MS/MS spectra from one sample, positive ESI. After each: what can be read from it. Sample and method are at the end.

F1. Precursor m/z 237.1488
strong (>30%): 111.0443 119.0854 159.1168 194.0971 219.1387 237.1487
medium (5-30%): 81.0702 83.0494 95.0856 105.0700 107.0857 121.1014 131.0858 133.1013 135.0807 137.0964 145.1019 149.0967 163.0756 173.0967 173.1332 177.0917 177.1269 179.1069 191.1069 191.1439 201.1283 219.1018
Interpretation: Likely formula C14H20O3 ([M+H]+, ion C14H21O3+). Estimated probability 0.87. Eluted at 423 s.
Peaks:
- m/z 237.1487 C14H21O3+ precursor
- m/z 219.1387 C14H19O2+ loss of H2O
- m/z 201.1283 C14H17O+ loss of 2 H2O
- m/z 191.1439 C13H19O+ loss of CH2O2
- m/z 191.1069 C12H15O2+ loss of C2H6O
- m/z 179.1069 C11H15O2+ loss of C3H6O
- m/z 177.1269 C12H17O+ loss of C2H4O2
- m/z 177.0917 C11H13O2+ loss of C3H8O
- m/z 173.1332 C13H17+ loss of CH2O2 + H2O
- m/z 173.0967 C12H13O+ loss of C2H8O2
- m/z 163.0756 C10H11O2+ loss of C4H10O
- m/z 159.1168 C12H15+ loss of C2H6O3
- m/z 149.0967 C10H13O+ loss of C4H8O2
- m/z 145.1019 C11H13+ loss of C3H8O3
- m/z 137.0964 C9H13O+
- m/z 135.0807 C9H11O+
- m/z 133.1013 C10H13+
- m/z 131.0858 C10H11+
- m/z 121.1014 C9H13+
- m/z 119.0854 C9H11+
- m/z 111.0443 C6H7O2+
- m/z 107.0857 C8H11+
- m/z 105.0700 C8H9+
- m/z 95.0856 C7H11+
- m/z 83.0494 C5H7O+
- m/z 81.0702 C6H9+

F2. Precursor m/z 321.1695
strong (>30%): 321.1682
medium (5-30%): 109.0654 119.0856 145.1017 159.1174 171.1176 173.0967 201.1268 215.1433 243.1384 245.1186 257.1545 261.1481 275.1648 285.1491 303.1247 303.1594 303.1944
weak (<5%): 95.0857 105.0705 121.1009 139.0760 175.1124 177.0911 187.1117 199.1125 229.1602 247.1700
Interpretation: No annotation. Eluted at 423 s.

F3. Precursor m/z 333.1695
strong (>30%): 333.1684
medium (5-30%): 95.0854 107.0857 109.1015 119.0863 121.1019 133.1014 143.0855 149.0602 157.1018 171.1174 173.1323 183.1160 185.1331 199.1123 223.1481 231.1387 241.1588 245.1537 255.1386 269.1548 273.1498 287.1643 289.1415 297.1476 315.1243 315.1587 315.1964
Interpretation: The ion is C19H25O5+. Estimated probability 1.00. Eluted at 424 s.
Peaks:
- m/z 333.1684 C19H25O5+ precursor
- m/z 315.1587 C19H23O4+ loss of H2O
- m/z 287.1643 C18H23O3+ loss of CH2O2
- m/z 273.1498 C17H21O3+ loss of C2H4O2
- m/z 269.1548 C18H21O2+ loss of CH2O2 + H2O
- m/z 255.1386 C17H19O2+ loss of C2H6O3
- m/z 245.1537 C16H21O2+ loss of C3H4O3
- m/z 241.1588 C17H21O+ loss of C2H4O4
- m/z 231.1387 C15H19O2+
- m/z 223.1481 C17H19+
- m/z 199.1123 C14H15O+
- m/z 185.1331 C14H17+
- m/z 173.1323 C13H17+
- m/z 171.1174 C13H15+
- m/z 157.1018 C12H13+
- m/z 149.0602 C9H9O2+
- m/z 143.0855 C11H11+
- m/z 133.1014 C10H13+
- m/z 121.1019 C9H13+
- m/z 119.0863 C9H11+
- m/z 109.1015 C8H13+
- m/z 107.0857 C8H11+
- m/z 95.0854 C7H11+

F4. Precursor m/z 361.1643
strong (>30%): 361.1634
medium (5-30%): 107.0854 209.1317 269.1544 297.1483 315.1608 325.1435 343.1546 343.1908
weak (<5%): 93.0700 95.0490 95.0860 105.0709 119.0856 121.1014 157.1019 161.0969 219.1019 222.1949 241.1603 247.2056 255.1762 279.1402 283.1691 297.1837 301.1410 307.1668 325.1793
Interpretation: Likely formula C20H24O6 ([M+H]+, ion C20H25O6+). Estimated probability 0.84. Eluted at 425 s.
Peaks:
- m/z 361.1634 C20H25O6+ precursor
- m/z 343.1546 C20H23O5+ loss of H2O
- m/z 325.1435 C20H21O4+ loss of 2 H2O
- m/z 315.1608 C19H23O4+ loss of CH2O2
- m/z 297.1483 C19H21O3+ loss of CH2O2 + H2O
- m/z 283.1691 C19H23O2+ loss of CH2O4
- m/z 269.1544 C18H21O2+ loss of C2H4O4
- m/z 219.1019 C13H15O3+
- m/z 161.0969 C11H13O+
- m/z 157.1019 C12H13+
- m/z 121.1014 C9H13+
- m/z 119.0856 C9H11+
- m/z 107.0854 C8H11+
- m/z 105.0709 C8H9+
- m/z 95.0860 C7H11+
- m/z 95.0490 C6H7O+
- m/z 93.0700 C7H9+
Structure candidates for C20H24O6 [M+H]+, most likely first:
- Triptolide, CC(C)C12OC1C1OC13C1(C)CCC4=C(COC4=O)C1CC1OC13C2O (45%)
- C=C1C2CC3OC(=O)C4C(C)(C)CCC5OC(=O)C(C2)(C1O)C3C54C=O (5%)
- Quassinol, CC1=C(O)C2OC3(O)C(=O)CC(C)C4CC5OC(=O)C=C1C5(C)C2C43C (4%)
- other (46%)

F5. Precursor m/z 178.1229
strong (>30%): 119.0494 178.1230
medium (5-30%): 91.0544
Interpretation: The ion is C11H16NO+. Estimated probability 1.00. Eluted at 425 s.
Peaks:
- m/z 178.1230 C11H16NO+ precursor
- m/z 119.0494 C8H7O+ loss of C3H9N
- m/z 91.0544 C7H7+ loss of C4H9NO
Structure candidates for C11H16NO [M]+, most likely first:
- trimethyl(phenacyl)azanium, C[N+](C)(C)CC(=O)c1ccccc1 (15%)
- (2-formylphenyl)methyl-trimethylazanium, C[N+](C)(C)Cc1ccccc1C=O (5%)
- other (80%)

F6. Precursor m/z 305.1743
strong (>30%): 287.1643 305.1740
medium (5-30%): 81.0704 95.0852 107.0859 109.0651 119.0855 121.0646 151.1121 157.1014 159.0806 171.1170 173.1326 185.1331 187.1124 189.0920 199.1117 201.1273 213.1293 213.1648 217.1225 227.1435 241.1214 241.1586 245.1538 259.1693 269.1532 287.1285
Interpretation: The ion is C18H25O4+. Estimated probability 0.99. Eluted at 425 s.
Peaks:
- m/z 305.1740 C18H25O4+ precursor
- m/z 287.1643 C18H23O3+ loss of H2O
- m/z 269.1532 C18H21O2+ loss of 2 H2O
- m/z 259.1693 C17H23O2+ loss of CH2O2
- m/z 245.1538 C16H21O2+ loss of C2H4O2
- m/z 241.1586 C17H21O+ loss of CH2O2 + H2O
- m/z 227.1435 C16H19O+ loss of C2H6O3
- m/z 217.1225 C14H17O2+ loss of C4H8O2
- m/z 213.1648 C16H21+ loss of C2H4O4
- m/z 201.1273 C14H17O+
- m/z 199.1117 C14H15O+
- m/z 189.0920 C12H13O2+
- m/z 187.1124 C13H15O+
- m/z 185.1331 C14H17+
- m/z 173.1326 C13H17+
- m/z 171.1170 C13H15+
- m/z 159.0806 C11H11O+
- m/z 157.1014 C12H13+
- m/z 151.1121 C10H15O+
- m/z 121.0646 C8H9O+
- m/z 119.0855 C9H11+
- m/z 109.0651 C7H9O+
- m/z 107.0859 C8H11+
- m/z 95.0852 C7H11+
- m/z 81.0704 C6H9+

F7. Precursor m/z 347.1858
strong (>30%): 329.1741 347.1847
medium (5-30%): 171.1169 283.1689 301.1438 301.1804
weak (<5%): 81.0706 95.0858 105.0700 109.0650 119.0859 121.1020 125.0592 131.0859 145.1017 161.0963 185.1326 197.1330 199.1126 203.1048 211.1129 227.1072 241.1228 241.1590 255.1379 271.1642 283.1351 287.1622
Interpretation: The ion is C20H27O5+. Estimated probability 0.99. Eluted at 426 s.
Peaks:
- m/z 347.1847 C20H27O5+ precursor
- m/z 329.1741 C20H25O4+ loss of H2O
- m/z 301.1804 C19H25O3+ loss of CH2O2
- m/z 301.1438 C18H21O4+ loss of C2H6O
- m/z 283.1689 C19H23O2+ loss of CH2O2 + H2O
- m/z 255.1379 C17H19O2+ loss of C3H8O3
- m/z 241.1590 C17H21O+
- m/z 241.1228 C16H17O2+
- m/z 227.1072 C15H15O2+
- m/z 211.1129 C15H15O+
- m/z 199.1126 C14H15O+
- m/z 197.1330 C15H17+
- m/z 185.1326 C14H17+
- m/z 171.1169 C13H15+
- m/z 161.0963 C11H13O+
- m/z 145.1017 C11H13+
- m/z 131.0859 C10H11+
- m/z 125.0592 C7H9O2+
- m/z 121.1020 C9H13+
- m/z 119.0859 C9H11+
- m/z 109.0650 C7H9O+
- m/z 105.0700 C8H9+
- m/z 95.0858 C7H11+
- m/z 81.0706 C6H9+

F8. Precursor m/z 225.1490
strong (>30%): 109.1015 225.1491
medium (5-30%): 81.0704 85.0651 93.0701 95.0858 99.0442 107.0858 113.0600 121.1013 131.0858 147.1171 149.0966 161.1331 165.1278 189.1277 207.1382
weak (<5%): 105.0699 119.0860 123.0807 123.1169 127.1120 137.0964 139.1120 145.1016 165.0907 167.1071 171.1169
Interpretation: Likely formula C13H20O3 ([M+H]+, ion C13H21O3+). Estimated probability 0.90. Eluted at 427 s.
Peaks:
- m/z 225.1491 C13H21O3+ precursor
- m/z 207.1382 C13H19O2+ loss of H2O
- m/z 189.1277 C13H17O+ loss of 2 H2O
- m/z 167.1071 C10H15O2+ loss of C3H6O
- m/z 165.1278 C11H17O+ loss of C2H4O2
- m/z 165.0907 C10H13O2+ loss of C3H8O
- m/z 161.1331 C12H17+ loss of CH2O2 + H2O
- m/z 149.0966 C10H13O+ loss of C3H8O2
- m/z 147.1171 C11H15+ loss of C2H6O3
- m/z 145.1016 C11H13+ loss of C2H8O3
- m/z 131.0858 C10H11+ loss of C3H10O3
- m/z 127.1120 C8H15O+ loss of C5H6O2
- m/z 121.1013 C9H13+
- m/z 119.0860 C9H11+
- m/z 113.0600 C6H9O2+
- m/z 109.1015 C8H13+
- m/z 107.0858 C8H11+
- m/z 105.0699 C8H9+
- m/z 99.0442 C5H7O2+
- m/z 95.0858 C7H11+
- m/z 93.0701 C7H9+
- m/z 85.0651 C5H9O+
- m/z 81.0704 C6H9+

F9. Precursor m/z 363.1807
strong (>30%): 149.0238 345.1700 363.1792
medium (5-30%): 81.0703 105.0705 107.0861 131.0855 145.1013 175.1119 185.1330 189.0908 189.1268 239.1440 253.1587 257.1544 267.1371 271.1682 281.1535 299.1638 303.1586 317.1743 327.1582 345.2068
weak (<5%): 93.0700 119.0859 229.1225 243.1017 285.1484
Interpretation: Likely formula C20H26O6 ([M+H]+, ion C20H27O6+). Estimated probability 0.92. Eluted at 427 s.
Peaks:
- m/z 363.1792 C20H27O6+ precursor
- m/z 345.1700 C20H25O5+ loss of H2O
- m/z 317.1743 C19H25O4+ loss of CH2O2
- m/z 303.1586 C18H23O4+ loss of C2H4O2
- m/z 299.1638 C19H23O3+ loss of CH2O2 + H2O
- m/z 285.1484 C18H21O3+ loss of C2H6O3
- m/z 281.1535 C19H21O2+ loss of CH6O4
- m/z 257.1544 C17H21O2+
- m/z 253.1587 C18H21O+
- m/z 243.1017 C15H15O3+
- m/z 239.1440 C17H19O+
- m/z 229.1225 C15H17O2+
- m/z 189.1268 C13H17O+
- m/z 189.0908 C12H13O2+
- m/z 185.1330 C14H17+
- m/z 175.1119 C12H15O+
- m/z 149.0238 C8H5O3+
- m/z 145.1013 C11H13+
- m/z 131.0855 C10H11+
- m/z 119.0859 C9H11+
- m/z 107.0861 C8H11+
- m/z 105.0705 C8H9+
- m/z 93.0700 C7H9+
- m/z 81.0703 C6H9+

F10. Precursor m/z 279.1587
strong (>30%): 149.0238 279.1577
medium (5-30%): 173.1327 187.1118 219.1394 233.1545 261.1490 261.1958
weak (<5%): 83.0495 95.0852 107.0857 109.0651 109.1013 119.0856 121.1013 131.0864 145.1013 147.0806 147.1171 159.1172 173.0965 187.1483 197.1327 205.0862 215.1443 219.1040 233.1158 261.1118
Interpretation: The ion is C16H23O4+. Class: Benzene and substituted derivatives. Estimated probability 1.00. Eluted at 430 s.
Peaks:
- m/z 279.1577 C16H23O4+ precursor
- m/z 261.1490 C16H21O3+ loss of H2O
- m/z 233.1545 C15H21O2+ loss of CH2O2
- m/z 187.1118 C13H15O+ loss of C3H8O3
- m/z 173.1327 C13H17+
- m/z 149.0238 C8H5O3+

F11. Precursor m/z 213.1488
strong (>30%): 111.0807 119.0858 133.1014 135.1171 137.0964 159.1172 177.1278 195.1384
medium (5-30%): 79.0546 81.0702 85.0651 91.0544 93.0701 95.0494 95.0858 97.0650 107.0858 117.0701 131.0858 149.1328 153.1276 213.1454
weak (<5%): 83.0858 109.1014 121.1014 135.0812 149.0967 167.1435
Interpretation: The ion is C12H21O3+. Estimated probability 1.00. Eluted at 431 s.
Peaks:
- m/z 195.1384 C12H19O2+ loss of H2O
- m/z 177.1278 C12H17O+ loss of 2 H2O
- m/z 159.1172 C12H15+ loss of 3 H2O
- m/z 153.1276 C10H17O+ loss of C2H4O2
- m/z 149.1328 C11H17+ loss of CH2O2 + H2O
- m/z 149.0967 C10H13O+ loss of C2H8O2
- m/z 137.0964 C9H13O+ loss of C3H8O2
- m/z 135.1171 C10H15+ loss of C2H6O3
- m/z 135.0812 C9H11O+ loss of C3H10O2
- m/z 133.1014 C10H13+ loss of C2H8O3
- m/z 131.0858 C10H11+ loss of C2H10O3
- m/z 121.1014 C9H13+ loss of C3H8O3
- m/z 119.0858 C9H11+ loss of C3H10O3
- m/z 117.0701 C9H9+ loss of C3H12O3
- m/z 111.0807 C7H11O+
- m/z 109.1014 C8H13+
- m/z 107.0858 C8H11+
- m/z 97.0650 C6H9O+
- m/z 95.0858 C7H11+
- m/z 95.0494 C6H7O+
- m/z 93.0701 C7H9+
- m/z 91.0544 C7H7+
- m/z 85.0651 C5H9O+
- m/z 81.0702 C6H9+
- m/z 79.0546 C6H7+

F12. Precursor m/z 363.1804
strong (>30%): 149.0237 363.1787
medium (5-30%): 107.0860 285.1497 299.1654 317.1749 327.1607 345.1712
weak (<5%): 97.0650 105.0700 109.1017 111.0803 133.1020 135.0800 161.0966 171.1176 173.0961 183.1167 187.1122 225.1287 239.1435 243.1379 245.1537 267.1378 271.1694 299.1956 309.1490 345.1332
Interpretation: Likely formula C20H26O6 ([M+H]+, ion C20H27O6+). Estimated probability 0.92. Eluted at 434 s.
Peaks:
- m/z 363.1787 C20H27O6+ precursor
- m/z 345.1712 C20H25O5+ loss of H2O
- m/z 327.1607 C20H23O4+ loss of 2 H2O
- m/z 317.1749 C19H25O4+ loss of CH2O2
- m/z 309.1490 C20H21O3+ loss of 3 H2O
- m/z 299.1654 C19H23O3+ loss of CH2O2 + H2O
- m/z 285.1497 C18H21O3+ loss of C2H6O3
- m/z 271.1694 C18H23O2+ loss of C2H4O4
- m/z 267.1378 C18H19O2+ loss of C2H8O4
- m/z 245.1537 C16H21O2+
- m/z 243.1379 C16H19O2+
- m/z 239.1435 C17H19O+
- m/z 225.1287 C16H17O+
- m/z 187.1122 C13H15O+
- m/z 183.1167 C14H15+
- m/z 173.0961 C12H13O+
- m/z 171.1176 C13H15+
- m/z 161.0966 C11H13O+
- m/z 149.0237 C8H5O3+
- m/z 135.0800 C9H11O+
- m/z 133.1020 C10H13+
- m/z 111.0803 C7H11O+
- m/z 109.1017 C8H13+
- m/z 107.0860 C8H11+
- m/z 105.0700 C8H9+
- m/z 97.0650 C6H9O+

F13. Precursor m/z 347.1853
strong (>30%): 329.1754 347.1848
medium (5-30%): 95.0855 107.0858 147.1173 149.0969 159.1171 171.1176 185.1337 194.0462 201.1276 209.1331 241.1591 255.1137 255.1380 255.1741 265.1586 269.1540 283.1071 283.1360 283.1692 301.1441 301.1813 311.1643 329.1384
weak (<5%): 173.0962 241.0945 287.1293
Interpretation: The ion is C20H27O5+. Estimated probability 0.99. Eluted at 434 s.
Peaks:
- m/z 347.1848 C20H27O5+ precursor
- m/z 329.1754 C20H25O4+ loss of H2O
- m/z 311.1643 C20H23O3+ loss of 2 H2O
- m/z 301.1813 C19H25O3+ loss of CH2O2
- m/z 301.1441 C18H21O4+ loss of C2H6O
- m/z 287.1293 C17H19O4+ loss of C3H8O
- m/z 283.1692 C19H23O2+ loss of CH2O2 + H2O
- m/z 269.1540 C18H21O2+ loss of C2H6O3
- m/z 265.1586 C19H21O+ loss of CH6O4
- m/z 255.1741 C18H23O+ loss of C2H4O4
- m/z 255.1380 C17H19O2+ loss of C3H8O3
- m/z 241.1591 C17H21O+
- m/z 209.1331 C16H17+
- m/z 201.1276 C14H17O+
- m/z 185.1337 C14H17+
- m/z 173.0962 C12H13O+
- m/z 171.1176 C13H15+
- m/z 159.1171 C12H15+
- m/z 149.0969 C10H13O+
- m/z 147.1173 C11H15+
- m/z 107.0858 C8H11+
- m/z 95.0855 C7H11+

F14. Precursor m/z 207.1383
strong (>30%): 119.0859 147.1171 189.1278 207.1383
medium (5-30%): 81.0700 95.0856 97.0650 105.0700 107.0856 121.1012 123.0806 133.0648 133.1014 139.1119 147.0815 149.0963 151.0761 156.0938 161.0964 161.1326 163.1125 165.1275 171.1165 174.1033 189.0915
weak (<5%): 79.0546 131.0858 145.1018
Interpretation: The ion is C13H19O2+. Estimated probability 1.00. Eluted at 438 s.
Peaks:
- m/z 207.1383 C13H19O2+ precursor
- m/z 189.1278 C13H17O+ loss of H2O
- m/z 171.1165 C13H15+ loss of 2 H2O
- m/z 165.1275 C11H17O+ loss of C2H2O
- m/z 163.1125 C11H15O+ loss of C2H4O
- m/z 161.1326 C12H17+ loss of CH2O2
- m/z 161.0964 C11H13O+ loss of C2H6O
- m/z 151.0761 C9H11O2+ loss of C4H8
- m/z 149.0963 C10H13O+ loss of C3H6O
- m/z 147.1171 C11H15+ loss of C2H4O2
- m/z 147.0815 C10H11O+ loss of C3H8O
- m/z 145.1018 C11H13+ loss of C2H6O2
- m/z 139.1119 C9H15O+ loss of C4H4O
- m/z 133.1014 C10H13+ loss of C3H6O2
- m/z 133.0648 C9H9O+ loss of C4H10O
- m/z 131.0858 C10H11+ loss of C3H8O2
- m/z 123.0806 C8H11O+ loss of C5H8O
- m/z 121.1012 C9H13+ loss of C4H6O2
- m/z 119.0859 C9H11+ loss of C4H8O2
- m/z 107.0856 C8H11+
- m/z 105.0700 C8H9+
- m/z 97.0650 C6H9O+
- m/z 95.0856 C7H11+
- m/z 81.0700 C6H9+
- m/z 79.0546 C6H7+

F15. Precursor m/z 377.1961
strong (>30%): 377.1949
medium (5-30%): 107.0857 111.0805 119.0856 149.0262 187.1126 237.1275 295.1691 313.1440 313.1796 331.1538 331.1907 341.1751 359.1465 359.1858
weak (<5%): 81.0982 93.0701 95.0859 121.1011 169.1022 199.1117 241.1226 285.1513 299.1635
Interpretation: The ion is C21H29O6+. Class: Prenol lipids. Estimated probability 0.99. Eluted at 440 s.
Peaks:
- m/z 377.1949 C21H29O6+ precursor
- m/z 359.1858 C21H27O5+ loss of H2O
- m/z 341.1751 C21H25O4+ loss of 2 H2O
- m/z 331.1907 C20H27O4+ loss of CH2O2
- m/z 331.1538 C19H23O5+ loss of C2H6O
- m/z 313.1796 C20H25O3+ loss of CH2O2 + H2O
- m/z 313.1440 C19H21O4+ loss of C2H8O2
- m/z 295.1691 C20H23O2+ loss of CH6O4
- m/z 241.1226 C16H17O2+
- m/z 199.1117 C14H15O+
- m/z 187.1126 C13H15O+
- m/z 169.1022 C13H13+
- m/z 121.1011 C9H13+
- m/z 119.0856 C9H11+
- m/z 111.0805 C7H11O+
- m/z 107.0857 C8H11+
- m/z 95.0859 C7H11+
- m/z 93.0701 C7H9+
Structure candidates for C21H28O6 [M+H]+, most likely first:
- COC1=C(C)C2CC(=O)OC3CC4C(C)CC(=O)C(O)C4(C)C(C1=O)C32C (30%)
- CC1=CC(=O)C(O)C2(C)C1CC1OC(=O)CC3C(C)C(O)C4(O)CCC13C42 (6%)
- 12alpha-Hydroxy-13,18-dehydroparain, C=C1C(O)C(O)C2C3(C)C(=O)C(OC)=CC(C)C3CC3OC(=O)CC1C32C (4%)
- other (60%)

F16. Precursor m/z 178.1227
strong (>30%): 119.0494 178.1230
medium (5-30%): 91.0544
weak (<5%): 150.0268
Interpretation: The ion is C11H16NO+. Estimated probability 0.99. Eluted at 444 s.
Peaks:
- m/z 178.1230 C11H16NO+ precursor
- m/z 119.0494 C8H7O+ loss of C3H9N
- m/z 91.0544 C7H7+ loss of C4H9NO

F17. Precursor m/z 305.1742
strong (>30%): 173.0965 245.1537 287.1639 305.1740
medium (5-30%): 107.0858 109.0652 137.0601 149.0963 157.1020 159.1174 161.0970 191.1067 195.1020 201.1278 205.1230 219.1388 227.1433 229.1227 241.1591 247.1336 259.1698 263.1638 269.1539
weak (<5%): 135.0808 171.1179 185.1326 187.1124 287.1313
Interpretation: The ion is C18H25O4+. Estimated probability 1.00. Eluted at 445 s.
Peaks:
- m/z 305.1740 C18H25O4+ precursor
- m/z 287.1639 C18H23O3+ loss of H2O
- m/z 269.1539 C18H21O2+ loss of 2 H2O
- m/z 263.1638 C16H23O3+ loss of C2H2O
- m/z 259.1698 C17H23O2+ loss of CH2O2
- m/z 247.1336 C15H19O3+ loss of C3H6O
- m/z 245.1537 C16H21O2+ loss of C2H4O2
- m/z 241.1591 C17H21O+ loss of CH2O2 + H2O
- m/z 229.1227 C15H17O2+ loss of C3H8O2
- m/z 227.1433 C16H19O+ loss of C2H6O3
- m/z 219.1388 C14H19O2+ loss of C4H6O2
- m/z 205.1230 C13H17O2+
- m/z 201.1278 C14H17O+
- m/z 195.1020 C11H15O3+
- m/z 191.1067 C12H15O2+
- m/z 187.1124 C13H15O+
- m/z 185.1326 C14H17+
- m/z 173.0965 C12H13O+
- m/z 171.1179 C13H15+
- m/z 161.0970 C11H13O+
- m/z 159.1174 C12H15+
- m/z 157.1020 C12H13+
- m/z 149.0963 C10H13O+
- m/z 137.0601 C8H9O2+
- m/z 135.0808 C9H11O+
- m/z 109.0652 C7H9O+
- m/z 107.0858 C8H11+

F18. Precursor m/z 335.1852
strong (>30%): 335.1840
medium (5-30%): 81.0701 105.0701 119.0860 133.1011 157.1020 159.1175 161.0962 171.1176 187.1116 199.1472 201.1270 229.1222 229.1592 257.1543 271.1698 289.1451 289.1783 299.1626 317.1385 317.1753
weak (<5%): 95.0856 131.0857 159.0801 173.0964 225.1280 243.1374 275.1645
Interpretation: The ion is C19H27O5+. Estimated probability 1.00. Eluted at 445 s.
Peaks:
- m/z 335.1840 C19H27O5+ precursor
- m/z 317.1753 C19H25O4+ loss of H2O
- m/z 275.1645 C17H23O3+ loss of C2H4O2
- m/z 271.1698 C18H23O2+ loss of CH2O2 + H2O
- m/z 257.1543 C17H21O2+ loss of C2H6O3
- m/z 243.1374 C16H19O2+ loss of C3H8O3
- m/z 229.1592 C16H21O+
- m/z 229.1222 C15H17O2+
- m/z 225.1280 C16H17O+
- m/z 201.1270 C14H17O+
- m/z 187.1116 C13H15O+
- m/z 173.0964 C12H13O+
- m/z 171.1176 C13H15+
- m/z 161.0962 C11H13O+
- m/z 159.1175 C12H15+
- m/z 159.0801 C11H11O+
- m/z 157.1020 C12H13+
- m/z 133.1011 C10H13+
- m/z 131.0857 C10H11+
- m/z 119.0860 C9H11+
- m/z 105.0701 C8H9+
- m/z 95.0856 C7H11+
- m/z 81.0701 C6H9+

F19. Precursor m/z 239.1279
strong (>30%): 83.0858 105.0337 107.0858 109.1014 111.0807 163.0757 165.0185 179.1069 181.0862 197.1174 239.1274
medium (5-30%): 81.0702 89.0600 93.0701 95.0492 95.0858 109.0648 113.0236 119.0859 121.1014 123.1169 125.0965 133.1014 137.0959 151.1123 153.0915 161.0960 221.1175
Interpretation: The ion is C13H19O4+. Class: Benzene and substituted derivatives. Estimated probability 1.00. Eluted at 447 s.
Peaks:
- m/z 239.1274 C13H19O4+ precursor
- m/z 221.1175 C13H17O3+ loss of H2O
- m/z 197.1174 C11H17O3+ loss of C2H2O
- m/z 181.0862 C10H13O3+ loss of C3H6O
- m/z 179.1069 C11H15O2+ loss of C2H4O2
- m/z 163.0757 C10H11O2+ loss of C3H8O2
- m/z 161.0960 C11H13O+ loss of C2H6O3
- m/z 153.0915 C9H13O2+ loss of C4H6O2
- m/z 151.1123 C10H15O+ loss of C3H4O3
- m/z 137.0959 C9H13O+
- m/z 133.1014 C10H13+
- m/z 125.0965 C8H13O+
- m/z 123.1169 C9H15+
- m/z 121.1014 C9H13+
- m/z 119.0859 C9H11+
- m/z 113.0236 C5H5O3+
- m/z 111.0807 C7H11O+
- m/z 109.1014 C8H13+
- m/z 109.0648 C7H9O+
- m/z 107.0858 C8H11+
- m/z 105.0337 C7H5O+
- m/z 95.0858 C7H11+
- m/z 95.0492 C6H7O+
- m/z 93.0701 C7H9+
- m/z 89.0600 C4H9O2+
- m/z 83.0858 C6H11+
- m/z 81.0702 C6H9+

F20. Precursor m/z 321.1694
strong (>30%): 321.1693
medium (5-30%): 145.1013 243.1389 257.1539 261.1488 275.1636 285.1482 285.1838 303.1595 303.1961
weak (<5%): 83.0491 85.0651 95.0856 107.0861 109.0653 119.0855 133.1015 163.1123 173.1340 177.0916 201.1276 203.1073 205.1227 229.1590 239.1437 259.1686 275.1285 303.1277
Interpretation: Likely formula C18H24O5 ([M+H]+, ion C18H25O5+). Estimated probability 0.71. Eluted at 448 s.
Peaks:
- m/z 321.1693 C18H25O5+ precursor
- m/z 303.1595 C18H23O4+ loss of H2O
- m/z 285.1482 C18H21O3+ loss of 2 H2O
- m/z 275.1636 C17H23O3+ loss of CH2O2
- m/z 275.1285 C16H19O4+ loss of C2H6O
- m/z 261.1488 C16H21O3+ loss of C2H4O2
- m/z 257.1539 C17H21O2+ loss of CH2O2 + H2O
- m/z 243.1389 C16H19O2+ loss of C2H6O3
- m/z 239.1437 C17H19O+ loss of CH6O4
- m/z 229.1590 C16H21O+ loss of C2H4O4
- m/z 205.1227 C13H17O2+
- m/z 203.1073 C13H15O2+
- m/z 201.1276 C14H17O+
- m/z 177.0916 C11H13O2+
- m/z 163.1123 C11H15O+
- m/z 145.1013 C11H13+
- m/z 133.1015 C10H13+
- m/z 119.0855 C9H11+
- m/z 109.0653 C7H9O+
- m/z 107.0861 C8H11+
- m/z 95.0856 C7H11+
- m/z 85.0651 C5H9O+
- m/z 83.0491 C5H7O+

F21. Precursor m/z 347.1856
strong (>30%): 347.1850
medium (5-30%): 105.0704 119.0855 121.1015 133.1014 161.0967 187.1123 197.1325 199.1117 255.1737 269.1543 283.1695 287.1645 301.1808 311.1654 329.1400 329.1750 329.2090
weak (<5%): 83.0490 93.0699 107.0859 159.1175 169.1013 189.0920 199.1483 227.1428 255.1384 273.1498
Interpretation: The ion is C20H27O5+. Estimated probability 0.99. Eluted at 448 s.
Peaks:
- m/z 347.1850 C20H27O5+ precursor
- m/z 329.1750 C20H25O4+ loss of H2O
- m/z 311.1654 C20H23O3+ loss of 2 H2O
- m/z 301.1808 C19H25O3+ loss of CH2O2
- m/z 287.1645 C18H23O3+ loss of C2H4O2
- m/z 283.1695 C19H23O2+ loss of CH2O2 + H2O
- m/z 273.1498 C17H21O3+ loss of C3H6O2
- m/z 269.1543 C18H21O2+ loss of C2H6O3
- m/z 255.1384 C17H19O2+ loss of C3H8O3
- m/z 227.1428 C16H19O+
- m/z 199.1483 C15H19+
- m/z 199.1117 C14H15O+
- m/z 197.1325 C15H17+
- m/z 189.0920 C12H13O2+
- m/z 187.1123 C13H15O+
- m/z 169.1013 C13H13+
- m/z 161.0967 C11H13O+
- m/z 159.1175 C12H15+
- m/z 133.1014 C10H13+
- m/z 121.1015 C9H13+
- m/z 119.0855 C9H11+
- m/z 107.0859 C8H11+
- m/z 105.0704 C8H9+
- m/z 93.0699 C7H9+
- m/z 83.0490 C5H7O+

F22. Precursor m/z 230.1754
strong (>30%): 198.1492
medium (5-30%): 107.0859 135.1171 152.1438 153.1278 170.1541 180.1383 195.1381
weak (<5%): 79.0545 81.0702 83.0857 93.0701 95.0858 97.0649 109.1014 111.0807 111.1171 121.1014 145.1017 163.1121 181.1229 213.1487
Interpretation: Likely formula C12H23NO3 ([M+H]+, ion C12H24NO3+). Class: Fatty Acyls. Estimated probability 1.00. Eluted at 449 s.
Peaks:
- m/z 198.1492 C11H20NO2+ loss of CH4O
- m/z 195.1381 C12H19O2+ loss of H2O + NH3
- m/z 180.1383 C11H18NO+ loss of CH6O2
- m/z 170.1541 C10H20NO+ loss of C2H4O2
- m/z 163.1121 C11H15O+ loss of CH9NO2
- m/z 153.1278 C10H17O+ loss of C2H7NO2
- m/z 152.1438 C10H18N+ loss of C2H6O3
- m/z 135.1171 C10H15+ loss of C2H9NO3
- m/z 107.0859 C8H11+
- m/z 97.0649 C6H9O+
- m/z 93.0701 C7H9+

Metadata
Source given for the study: environmental samples
Instrument: Q-Exactive
Preparation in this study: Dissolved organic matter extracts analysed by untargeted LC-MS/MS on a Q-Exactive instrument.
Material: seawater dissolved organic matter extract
Method: Q-Exactive LC-MS/MS
Study: DOM Scripps Pier - 02162016
